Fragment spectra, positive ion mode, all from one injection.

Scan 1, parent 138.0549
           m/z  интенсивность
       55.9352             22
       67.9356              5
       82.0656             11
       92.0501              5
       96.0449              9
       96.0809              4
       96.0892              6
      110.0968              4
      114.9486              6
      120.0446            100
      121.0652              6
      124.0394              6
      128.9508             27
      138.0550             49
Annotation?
The ion is C7H8NO2+. (p = 1.00). Retention time: 9.6 min.
Annotated peaks: 82.0656 C5H8N+ (loss of C2O2) | 92.0501 C6H6N+ (loss of CH2O2) | 96.0449 C5H6NO+ (loss of C2H2O) | 120.0446 C7H6NO+ (loss of H2O) | 124.0394 C6H6NO2+ (loss of CH2) | 138.0550 C7H8NO2+ (precursor)

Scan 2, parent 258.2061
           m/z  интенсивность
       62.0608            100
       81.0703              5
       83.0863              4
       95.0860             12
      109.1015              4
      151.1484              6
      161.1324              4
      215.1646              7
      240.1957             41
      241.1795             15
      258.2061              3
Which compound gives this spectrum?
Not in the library, but it fragments like N-lauroylethanolamine (CCCCCCCCCCCC(=O)NCCO) offset by +13.9793 = +O -H2. Likely C14H27NO3, observed as [M+H]+. The formula is firmer than the structure. Retention time: 9.6 min.
Annotated peaks: 62.0608 C2H8NO+ | 81.0703 C6H9+ | 83.0863 C6H11+ | 95.0860 C7H11+ | 109.1015 C8H13+ | 240.1957 C14H26NO2+ (loss of H2O) | 258.2061 C14H28NO3+ (precursor)

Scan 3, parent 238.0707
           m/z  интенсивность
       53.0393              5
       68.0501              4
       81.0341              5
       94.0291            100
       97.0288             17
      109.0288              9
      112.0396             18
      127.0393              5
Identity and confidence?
Ion formula probably C11H12NO5+. (p = 0.82). Retention time: 9.6 min.
Annotated peaks: 53.0393 C4H5+ | 68.0501 C4H6N+ | 81.0341 C5H5O+ | 94.0291 C5H4NO+ | 97.0288 C5H5O2+ | 109.0288 C6H5O2+ | 112.0396 C5H6NO2+ | 127.0393 C6H7O3+

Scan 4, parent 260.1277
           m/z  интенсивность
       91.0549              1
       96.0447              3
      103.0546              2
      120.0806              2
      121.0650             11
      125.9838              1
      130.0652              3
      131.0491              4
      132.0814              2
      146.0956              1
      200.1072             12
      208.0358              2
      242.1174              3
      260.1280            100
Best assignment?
The ion is C15H18NO3+. (p = 0.99). Retention time: 9.6 min.
Candidates for C15H17NO3 [M+H]+, with the chance of each: 2-(hex-5-ynoylamino)-3-phenylpropanoic acid, C#CCCCC(=O)NC(Cc1ccccc1)C(=O)O, p=0.26 | methyl (2S)-2-(pent-4-ynoylamino)-3-phenylpropanoate, C#CCCC(=O)NC(Cc1ccccc1)C(=O)OC, p=0.17 | other, p=0.57
Annotated peaks: 91.0549 C7H7+ | 96.0447 C5H6NO+ | 103.0546 C8H7+ | 120.0806 C8H10N+ | 121.0650 C8H9O+ | 130.0652 C9H8N+ | 131.0491 C9H7O+ | 132.0814 C9H10N+ | 200.1072 C13H14NO+ (loss of C2H4O2) | 242.1174 C15H16NO2+ (loss of H2O) | 260.1280 C15H18NO3+ (precursor)

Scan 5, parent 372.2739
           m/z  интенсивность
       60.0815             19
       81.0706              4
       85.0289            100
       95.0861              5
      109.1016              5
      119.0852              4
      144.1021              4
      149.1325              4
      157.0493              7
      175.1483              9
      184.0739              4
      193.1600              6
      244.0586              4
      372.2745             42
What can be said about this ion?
Level 3: CAR 13:1;O | C20H37NO5 | [M+H]+. Retention time: 9.6 min.
Annotated peaks: 60.0815 C3H10N+ | 81.0706 C6H9+ | 85.0289 C4H5O2+ | 95.0861 C7H11+ | 109.1016 C8H13+ | 144.1021 C7H14NO2+ | 149.1325 C11H17+ | 157.0493 C7H9O4+ | 175.1483 C13H19+ | 193.1600 C13H21O+ | 372.2745 C20H38NO5+ (precursor)

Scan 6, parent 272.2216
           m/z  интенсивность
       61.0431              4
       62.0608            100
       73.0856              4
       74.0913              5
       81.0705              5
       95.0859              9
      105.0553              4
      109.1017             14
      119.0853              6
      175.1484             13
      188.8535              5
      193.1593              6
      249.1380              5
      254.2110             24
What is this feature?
Likely formula C15H29NO3 ([M+H]+, ion C15H30NO3+). (p = 0.85). Retention time: 9.7 min.
Candidates for C15H29NO3 [M+H]+, with the chance of each: CC(=O)CCCCCCCCCCC(=O)NCCO (in silico), p=0.14 | other, p=0.86
Annotated peaks: 62.0608 C2H8NO+ | 81.0705 C6H9+ | 95.0859 C7H11+ | 105.0553 C4H9O3+ | 109.1017 C8H13+ | 119.0853 C9H11+ | 175.1484 C13H19+ (loss of C2H11NO3) | 193.1593 C13H21O+ (loss of C2H9NO2)

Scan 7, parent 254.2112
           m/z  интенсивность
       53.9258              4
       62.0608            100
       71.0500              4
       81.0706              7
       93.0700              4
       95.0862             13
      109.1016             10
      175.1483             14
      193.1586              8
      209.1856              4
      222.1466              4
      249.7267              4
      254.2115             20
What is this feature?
N-acylethanolamine; NAE 13:2; C15H27NO2; [M+H]+. Possibly an in-source product of scan 6. Retention time: 9.7 min.
Annotated peaks: 62.0608 C2H8NO+ | 71.0500 C4H7O+ | 81.0706 C6H9+ | 95.0862 C7H11+ | 109.1016 C8H13+ | 175.1483 C13H19+ (loss of C2H9NO2) | 193.1586 C13H21O+ (loss of C2H7NO) | 254.2115 C15H28NO2+ (precursor)

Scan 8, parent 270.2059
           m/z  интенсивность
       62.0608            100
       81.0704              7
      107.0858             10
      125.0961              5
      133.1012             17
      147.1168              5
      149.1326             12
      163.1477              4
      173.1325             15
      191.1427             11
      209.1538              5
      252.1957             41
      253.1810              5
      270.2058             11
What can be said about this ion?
The ion is C15H28NO3+. (p = 0.99). Retention time: 9.8 min.
Annotated peaks: 62.0608 C2H8NO+ | 81.0704 C6H9+ | 107.0858 C8H11+ | 125.0961 C8H13O+ | 133.1012 C10H13+ | 147.1168 C11H15+ | 149.1326 C11H17+ | 173.1325 C13H17+ (loss of C2H11NO3) | 191.1427 C13H19O+ (loss of C2H9NO2) | 209.1538 C13H21O2+ (loss of C2H7NO) | 253.1810 C15H25O3+ (loss of NH3) | 270.2058 C15H28NO3+ (precursor)

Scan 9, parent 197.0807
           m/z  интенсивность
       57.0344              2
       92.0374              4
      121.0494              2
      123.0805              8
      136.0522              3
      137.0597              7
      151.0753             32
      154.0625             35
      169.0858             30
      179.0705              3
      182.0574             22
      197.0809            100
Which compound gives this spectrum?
Likely formula C10H12O4 ([M+H]+, ion C10H13O4+). (p = 0.97). Retention time: 9.8 min.
Candidates for C10H12O4 [M+H]+, with the chance of each: 2,6-dimethoxy-3,5-dimethylcyclohexa-2,5-diene-1,4-dione, COC1=C(C)C(=O)C(C)=C(OC)C1=O, p=0.07 | Aurantiogliocladin, COC1=C(OC)C(=O)C(C)=C(C)C1=O, p=0.05 | 4,5-dimethoxy-3,6-dimethylcyclohexa-3,5-diene-1,2-dione, COC1=C(C)C(=O)C(=O)C(C)=C1OC, p=0.04 | other, p=0.84
Annotated peaks: 57.0344 C3H5O+ | 121.0494 C4H9O4+ (loss of C6H4) | 123.0805 C8H11O+ (loss of C2H2O3) | 137.0597 C8H9O2+ (loss of C2H4O2) | 151.0753 C9H11O2+ (loss of CH2O2) | 154.0625 C8H10O3+• | 169.0858 C9H13O3+ (loss of CO) | 179.0705 C10H11O3+ (loss of H2O) | 182.0574 C9H10O4+• | 197.0809 C10H13O4+ (precursor)

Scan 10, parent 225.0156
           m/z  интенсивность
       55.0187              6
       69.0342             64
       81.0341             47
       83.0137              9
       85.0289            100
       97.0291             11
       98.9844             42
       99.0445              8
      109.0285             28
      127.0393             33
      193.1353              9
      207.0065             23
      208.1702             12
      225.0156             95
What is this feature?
The ion is C6H10O7P+. (p = 0.97). Retention time: 9.8 min.
Candidates, with the chance of each: O=P1(O)OC2OC(C(O)CO)C(O)C2O1 as [M+H-H2O]+, p=0.13 | O=P1(O)OCC2OC(O)C(O)C(O)C2O1 as [M+H-H2O]+, p=0.11 | Glucose 6-phosphate, O=CC(O)C(O)C(O)C(O)COP(=O)(O)O as [M+H-2H2O]+, p=0.06 | O=P12OC3C(O)C(O1)C(O)C(O2)C3O as [M+H]+, p=0.05 | other, p=0.65
Annotated peaks: 55.0187 C3H3O+ | 69.0342 C4H5O+ | 81.0341 C5H5O+ | 83.0137 C4H3O2+ | 85.0289 C4H5O2+ | 97.0291 C5H5O2+ | 98.9844 H4O4P+ | 99.0445 C5H7O2+ | 109.0285 C6H5O2+ | 127.0393 C6H7O3+ (loss of H3PO4) | 207.0065 C6H8O6P+ (loss of H2O) | 225.0156 C6H10O7P+ (precursor)

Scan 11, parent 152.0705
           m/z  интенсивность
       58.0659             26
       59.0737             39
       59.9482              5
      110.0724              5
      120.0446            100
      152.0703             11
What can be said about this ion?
Likely formula C8H9NO2 ([M+H]+, ion C8H10NO2+). (p = 0.98). Retention time: 9.8 min.
Candidates for C8H9NO2 [M+H]+, with the chance of each: Methyl anthranilate, COC(=O)c1ccccc1N, p=0.16 | Methyl 4-aminobenzoate, COC(=O)c1ccc(N)cc1, p=0.05 | other, p=0.79
Annotated peaks: 120.0446 C7H6NO+ (loss of CH4O) | 152.0703 C8H10NO2+ (precursor)

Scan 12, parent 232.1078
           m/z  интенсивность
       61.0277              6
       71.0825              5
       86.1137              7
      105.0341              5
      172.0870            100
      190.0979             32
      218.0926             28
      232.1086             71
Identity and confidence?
Likely formula C12H13N3O2 ([M+H]+, ion C12H14N3O2+). (p = 0.92). Retention time: 9.8 min.
Annotated peaks: 105.0341 C7H5O+ | 172.0870 C10H10N3+ (loss of C2H4O2) | 190.0979 C10H12N3O+ (loss of C2H2O) | 218.0926 C11H12N3O2+ (loss of CH2) | 232.1086 C12H14N3O2+ (precursor)

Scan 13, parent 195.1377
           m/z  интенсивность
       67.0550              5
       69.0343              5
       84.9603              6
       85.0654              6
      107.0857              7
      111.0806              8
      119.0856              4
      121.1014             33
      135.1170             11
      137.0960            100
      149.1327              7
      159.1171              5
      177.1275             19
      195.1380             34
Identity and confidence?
The ion is C12H19O2+. (p = 1.00). Retention time: 9.8 min.
Annotated peaks: 67.0550 C5H7+ | 69.0343 C4H5O+ | 85.0654 C5H9O+ | 107.0857 C8H11+ (loss of C4H8O2) | 111.0806 C7H11O+ (loss of C5H8O) | 121.1014 C9H13+ (loss of C3H6O2) | 135.1170 C10H15+ (loss of C2H4O2) | 137.0960 C9H13O+ (loss of C3H6O) | 149.1327 C11H17+ (loss of CH2O2) | 159.1171 C12H15+ (loss of 2 H2O) | 177.1275 C12H17O+ (loss of H2O) | 195.1380 C12H19O2+ (precursor)

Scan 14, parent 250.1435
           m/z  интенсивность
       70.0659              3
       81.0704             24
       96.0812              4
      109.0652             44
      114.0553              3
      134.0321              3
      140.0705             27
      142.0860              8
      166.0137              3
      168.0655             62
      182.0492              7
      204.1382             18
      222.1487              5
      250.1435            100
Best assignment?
The ion is C14H20NO3+. (p = 1.00). Retention time: 9.9 min.
Annotated peaks: 70.0659 C4H8N+ | 81.0704 C6H9+ | 96.0812 C6H10N+ | 109.0652 C7H9O+ | 114.0553 C5H8NO2+ | 140.0705 C7H10NO2+ | 142.0860 C7H12NO2+ | 168.0655 C8H10NO3+ (loss of C6H10) | 204.1382 C13H18NO+ (loss of CH2O2) | 222.1487 C13H20NO2+ (loss of CO) | 250.1435 C14H20NO3+ (precursor)

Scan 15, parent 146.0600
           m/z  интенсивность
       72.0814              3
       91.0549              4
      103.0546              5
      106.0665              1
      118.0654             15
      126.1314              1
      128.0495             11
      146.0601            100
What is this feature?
The ion is C9H8NO+. (p = 1.00). Retention time: 9.9 min.
Annotated peaks: 91.0549 C7H7+ (loss of C2HNO) | 103.0546 C8H7+ (loss of HNCO) | 118.0654 C8H8N+ (loss of CO) | 128.0495 C9H6N+ (loss of H2O) | 146.0601 C9H8NO+ (precursor)

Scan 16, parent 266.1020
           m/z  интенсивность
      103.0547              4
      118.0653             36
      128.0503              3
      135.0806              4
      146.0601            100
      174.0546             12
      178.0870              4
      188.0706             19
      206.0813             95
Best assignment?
Likely formula C13H15NO5 ([M+H]+, ion C13H16NO5+). Likely class: Carboxylic acids and derivatives. (p = 0.97). Retention time: 9.9 min.
Candidates for C13H15NO5 [M+H]+, with the chance of each: COC(=O)C(=O)NC(Cc1ccccc1)C(=O)OC, p=0.33 | other, p=0.67
Annotated peaks: 103.0547 C8H7+ | 118.0653 C8H8N+ | 135.0806 C9H11O+ | 146.0601 C9H8NO+ | 174.0546 C10H8NO2+ (loss of C3H8O3) | 178.0870 C10H12NO2+ (loss of C3H4O3) | 188.0706 C11H10NO2+ (loss of C2H6O3) | 206.0813 C11H12NO3+ (loss of C2H4O2)

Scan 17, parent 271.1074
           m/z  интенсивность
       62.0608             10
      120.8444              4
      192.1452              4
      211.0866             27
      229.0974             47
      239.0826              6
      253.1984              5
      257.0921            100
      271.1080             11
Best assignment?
Likely formula C15H14N2O3 ([M+H]+, ion C15H15N2O3+). (p = 0.99). Retention time: 9.9 min.
Candidates for C15H14N2O3 [M+H]+, with the chance of each: Sphecoline C, COC(=O)c1cc2c([nH]c3ccccc32)c(C(C)O)n1, p=0.14 | COC(=O)c1cc2c([nH]c3ccccc32)c(CCO)n1 (in silico), p=0.04 | other, p=0.82
Annotated peaks: 62.0608 C2H8NO+ | 211.0866 C13H11N2O+ (loss of C2H4O2) | 229.0974 C13H13N2O2+ (loss of C2H2O) | 239.0826 C14H11N2O2+ (loss of CH4O) | 257.0921 C14H13N2O3+ (loss of CH2) | 271.1080 C15H15N2O3+ (precursor)

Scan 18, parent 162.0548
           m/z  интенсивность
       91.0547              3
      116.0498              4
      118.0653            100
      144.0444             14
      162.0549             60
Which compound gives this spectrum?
Indole-3-carboxylic acid, C9H7NO2, [M+H]+, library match (level 2). SMILES O=C(O)c1c[nH]c2ccccc12. Retention time: 10.0 min.
Annotated peaks: 91.0547 C7H7+ (loss of C2HNO2) | 116.0498 C8H6N+ (loss of CH2O2) | 118.0653 C8H8N+ (loss of CO2) | 144.0444 C9H6NO+ (loss of H2O) | 162.0549 C9H8NO2+ (precursor)

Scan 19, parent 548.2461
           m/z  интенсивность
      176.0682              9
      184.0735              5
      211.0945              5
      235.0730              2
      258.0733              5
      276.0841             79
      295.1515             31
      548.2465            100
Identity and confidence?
Likely formula C26H39NO10 ([M+Na]+, ion C26H39NNaO10+). Likely class: Fatty Acyls. (p = 0.95). Retention time: 10.0 min.
Annotated peaks: 176.0682 C8H11NNaO2+ | 184.0735 C10H11NNaO+ | 211.0945 C9H16NaO4+ | 276.0841 C11H16O8+• | 548.2465 C26H39NNaO10+ (precursor)

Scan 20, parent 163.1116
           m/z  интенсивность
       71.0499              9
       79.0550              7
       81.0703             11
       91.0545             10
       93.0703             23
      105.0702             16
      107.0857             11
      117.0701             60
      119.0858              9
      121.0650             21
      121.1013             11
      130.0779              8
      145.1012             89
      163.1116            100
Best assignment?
The ion is C11H15O+. (p = 1.00). Retention time: 10.1 min.
Annotated peaks: 71.0499 C4H7O+ (loss of C7H8) | 79.0550 C6H7+ (loss of C5H8O) | 81.0703 C6H9+ (loss of C5H6O) | 91.0545 C7H7+ (loss of C4H8O) | 93.0703 C7H9+ (loss of C4H6O) | 105.0702 C8H9+ (loss of C3H6O) | 107.0857 C8H11+ (loss of C3H4O) | 117.0701 C9H9+ (loss of C2H6O) | 119.0858 C9H11+ (loss of C2H4O) | 121.0650 C8H9O+ (loss of C3H6) | 121.1013 C9H13+ (loss of C2H2O) | 145.1012 C11H13+ (loss of H2O) | 163.1116 C11H15O+ (precursor)

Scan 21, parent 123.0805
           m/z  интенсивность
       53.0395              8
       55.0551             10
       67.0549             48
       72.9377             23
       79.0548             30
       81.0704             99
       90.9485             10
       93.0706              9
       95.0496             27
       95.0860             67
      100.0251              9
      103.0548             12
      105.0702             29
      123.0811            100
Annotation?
The ion is C8H11O+. (p = 1.00). Retention time: 10.1 min.
Annotated peaks: 53.0395 C4H5+ (loss of C4H6O) | 55.0551 C4H7+ (loss of C4H4O) | 67.0549 C5H7+ (loss of C3H4O) | 79.0548 C6H7+ (loss of C2H4O) | 81.0704 C6H9+ (loss of C2H2O) | 93.0706 C7H9+ (loss of CH2O) | 95.0496 C6H7O+ (loss of C2H4) | 95.0860 C7H11+ (loss of CO) | 105.0702 C8H9+ (loss of H2O) | 123.0811 C8H11O+ (precursor)

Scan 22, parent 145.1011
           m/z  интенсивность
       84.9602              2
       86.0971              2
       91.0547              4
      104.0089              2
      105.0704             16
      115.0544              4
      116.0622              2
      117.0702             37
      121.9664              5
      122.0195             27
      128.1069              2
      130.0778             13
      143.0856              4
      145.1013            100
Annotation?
The ion is C11H13+. (p = 1.00). Retention time: 10.1 min.
Candidates for C11H14O [M+H-H2O]+, with the chance of each: 4-methyl-1,2,3,4-tetrahydronaphthalen-1-ol, CC1CCC(O)c2ccccc21, p=0.07 | 1-methyl-3,4-dihydro-2H-naphthalen-1-ol, CC1(O)CCCc2ccccc21, p=0.07 | 2,2-dimethyl-1,3-dihydroinden-1-ol, CC1(C)Cc2ccccc2C1O, p=0.03 | other, p=0.83
Annotated peaks: 91.0547 C7H7+ (loss of C4H6) | 105.0704 C8H9+ (loss of C3H4) | 115.0544 C9H7+ (loss of C2H6) | 117.0702 C9H9+ (loss of C2H4) | 130.0778 C10H10+• | 145.1013 C11H13+ (precursor)

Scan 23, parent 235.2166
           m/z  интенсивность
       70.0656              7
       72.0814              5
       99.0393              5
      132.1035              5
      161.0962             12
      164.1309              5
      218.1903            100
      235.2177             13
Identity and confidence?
Likely formula C15H26N2 ([M+H]+, ion C15H27N2+). (p = 0.85). Retention time: 10.1 min.
Annotated peaks: 70.0656 C4H8N+ | 72.0814 C4H10N+ | 218.1903 C15H24N+ (loss of NH3) | 235.2177 C15H27N2+ (precursor)

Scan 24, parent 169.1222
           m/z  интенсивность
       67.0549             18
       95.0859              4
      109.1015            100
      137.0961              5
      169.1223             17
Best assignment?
The ion is C10H17O2+. (p = 1.00). Retention time: 10.2 min.
Annotated peaks: 67.0549 C5H7+ | 95.0859 C7H11+ (loss of C3H6O2) | 109.1015 C8H13+ (loss of C2H4O2) | 137.0961 C9H13O+ (loss of CH4O) | 169.1223 C10H17O2+ (precursor)

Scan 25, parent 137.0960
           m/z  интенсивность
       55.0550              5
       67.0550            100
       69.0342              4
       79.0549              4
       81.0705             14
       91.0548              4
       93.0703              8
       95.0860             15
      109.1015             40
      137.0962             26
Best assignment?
The ion is C9H13O+. (p = 1.00). Retention time: 10.2 min.
Annotated peaks: 55.0550 C4H7+ (loss of C5H6O) | 67.0550 C5H7+ (loss of C4H6O) | 69.0342 C4H5O+ (loss of C5H8) | 81.0705 C6H9+ (loss of C3H4O) | 91.0548 C7H7+ (loss of C2H6O) | 93.0703 C7H9+ (loss of C2H4O) | 95.0860 C7H11+ (loss of C2H2O) | 109.1015 C8H13+ (loss of CO) | 137.0962 C9H13O+ (precursor)

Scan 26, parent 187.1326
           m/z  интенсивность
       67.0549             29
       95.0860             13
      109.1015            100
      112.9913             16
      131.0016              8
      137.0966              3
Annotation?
Likely formula C10H18O3 ([M+H]+, ion C10H19O3+). (p = 0.93). Retention time: 10.2 min.
Candidates for C10H18O3 [M+H]+, with the chance of each: Methyl 9-oxononanoate, COC(=O)CCCCCCCC=O, p=0.17 | other, p=0.83
Annotated peaks: 67.0549 C5H7+ | 95.0860 C7H11+ (loss of C3H8O3) | 109.1015 C8H13+ (loss of C2H6O3)

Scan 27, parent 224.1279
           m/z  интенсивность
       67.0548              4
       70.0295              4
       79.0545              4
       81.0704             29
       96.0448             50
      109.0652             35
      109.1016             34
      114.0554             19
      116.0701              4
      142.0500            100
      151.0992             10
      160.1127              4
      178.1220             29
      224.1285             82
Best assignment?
The ion is C12H18NO3+. Likely class: Carboxylic acids and derivatives. (p = 0.98). Retention time: 10.3 min.
Annotated peaks: 67.0548 C5H7+ | 70.0295 C3H4NO+ | 81.0704 C6H9+ | 96.0448 C5H6NO+ | 109.0652 C7H9O+ | 109.1016 C8H13+ | 114.0554 C5H8NO2+ | 142.0500 C6H8NO3+ (loss of C6H10) | 151.0992 C9H13NO+• | 160.1127 C11H14N+ (loss of CH2O2 + H2O) | 224.1285 C12H18NO3+ (precursor)

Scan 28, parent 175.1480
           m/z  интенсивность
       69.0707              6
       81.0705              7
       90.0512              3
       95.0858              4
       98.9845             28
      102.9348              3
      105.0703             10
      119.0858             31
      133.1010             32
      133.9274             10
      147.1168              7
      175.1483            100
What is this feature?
The ion is C13H19+. (p = 0.98). Retention time: 10.3 min.
Candidates for C13H20O [M+H-H2O]+, with the chance of each: Ionone, CC(=O)C=CC1C(C)=CCCC1(C)C, p=0.10 | 2,4,7-Tridecatrienal, CCCCCC=CCC=CC=CC=O, p=0.06 | CCC=CC=CC=CC=CC(O)CC (in silico), p=0.04 | 6-prop-1-en-2-yl-2,3,4,4a,5,6,7,8-octahydronaphthalen-2-ol, C=C(C)C1CCC2=CC(O)CCC2C1, p=0.04 | C=CC=CCC(O)C=CC=CCCC (in silico), p=0.03 | other, p=0.73
Annotated peaks: 69.0707 C5H9+ | 81.0705 C6H9+ (loss of C7H10) | 95.0858 C7H11+ (loss of C6H8) | 105.0703 C8H9+ (loss of C5H10) | 119.0858 C9H11+ (loss of C4H8) | 133.1010 C10H13+ (loss of C3H6) | 147.1168 C11H15+ (loss of C2H4) | 175.1483 C13H19+ (precursor)

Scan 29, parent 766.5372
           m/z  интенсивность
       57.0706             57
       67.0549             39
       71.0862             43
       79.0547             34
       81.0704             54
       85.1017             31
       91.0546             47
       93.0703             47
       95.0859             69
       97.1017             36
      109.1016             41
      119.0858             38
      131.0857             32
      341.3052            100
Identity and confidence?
The ion is C43H77NO8P+. (p = 1.00). Retention time: 10.4 min.
Annotated peaks: 57.0706 C4H9+ | 67.0549 C5H7+ | 71.0862 C5H11+ | 79.0547 C6H7+ | 81.0704 C6H9+ | 85.1017 C6H13+ | 91.0546 C7H7+ | 93.0703 C7H9+ | 95.0859 C7H11+ | 97.1017 C7H13+ | 109.1016 C8H13+ | 119.0858 C9H11+ | 131.0857 C10H11+ | 341.3052 C21H41O3+

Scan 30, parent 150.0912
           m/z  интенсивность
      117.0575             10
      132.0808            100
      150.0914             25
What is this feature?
Likely formula C9H11NO ([M+H]+, ion C9H12NO+). (p = 0.96). Retention time: 10.4 min.
Annotated peaks: 117.0575 C8H7N+• | 132.0808 C9H10N+ (loss of H2O) | 150.0914 C9H12NO+ (precursor)

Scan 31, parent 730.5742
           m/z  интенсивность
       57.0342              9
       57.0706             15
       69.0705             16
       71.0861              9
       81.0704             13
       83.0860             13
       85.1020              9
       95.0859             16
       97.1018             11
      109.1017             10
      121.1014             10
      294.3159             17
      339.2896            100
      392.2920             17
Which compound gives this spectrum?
The ion is C41H81NO7P+. Likely class: Glycerophospholipids. (p = 1.00). Retention time: 10.4 min.
Annotated peaks: 57.0342 C3H5O+ | 57.0706 C4H9+ | 69.0705 C5H9+ | 71.0861 C5H11+ | 81.0704 C6H9+ | 83.0860 C6H11+ | 85.1020 C6H13+ | 95.0859 C7H11+ | 97.1018 C7H13+ | 109.1017 C8H13+ | 121.1014 C9H13+ | 294.3159 C20H40N+ | 339.2896 C21H39O3+

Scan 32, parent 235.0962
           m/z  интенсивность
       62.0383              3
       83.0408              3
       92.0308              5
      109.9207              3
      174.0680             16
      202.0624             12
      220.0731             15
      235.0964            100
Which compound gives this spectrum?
Likely formula C13H14O4 ([M+H]+, ion C13H15O4+). (p = 0.97). Retention time: 10.5 min.
Annotated peaks: 174.0680 C11H10O2+• | 202.0624 C12H10O3+• | 220.0731 C12H12O4+• | 235.0964 C13H15O4+ (precursor)

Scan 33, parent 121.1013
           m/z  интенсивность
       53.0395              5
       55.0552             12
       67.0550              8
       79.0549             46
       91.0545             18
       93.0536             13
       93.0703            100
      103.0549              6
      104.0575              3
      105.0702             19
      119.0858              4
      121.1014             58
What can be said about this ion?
The ion is C9H13+. (p = 1.00). Retention time: 10.5 min.
Annotated peaks: 53.0395 C4H5+ (loss of C5H8) | 55.0552 C4H7+ (loss of C5H6) | 67.0550 C5H7+ (loss of C4H6) | 79.0549 C6H7+ (loss of C3H6) | 91.0545 C7H7+ (loss of C2H6) | 93.0703 C7H9+ (loss of C2H4) | 105.0702 C8H9+ (loss of CH4) | 121.1014 C9H13+ (precursor)

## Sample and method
Source: Caenorhabditis elegans
Mass spectrometer: Q Exactive HF
Genotype: wild type (N2)
Method: MS2 acquisition: top5
Material: worm body (endo-metabolome)
Data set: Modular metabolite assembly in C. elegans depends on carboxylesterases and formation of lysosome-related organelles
Keywords: metabolomics, C. elegans, carboxylesterase, biosynthesis, Lysosome related organelles, Gut granules
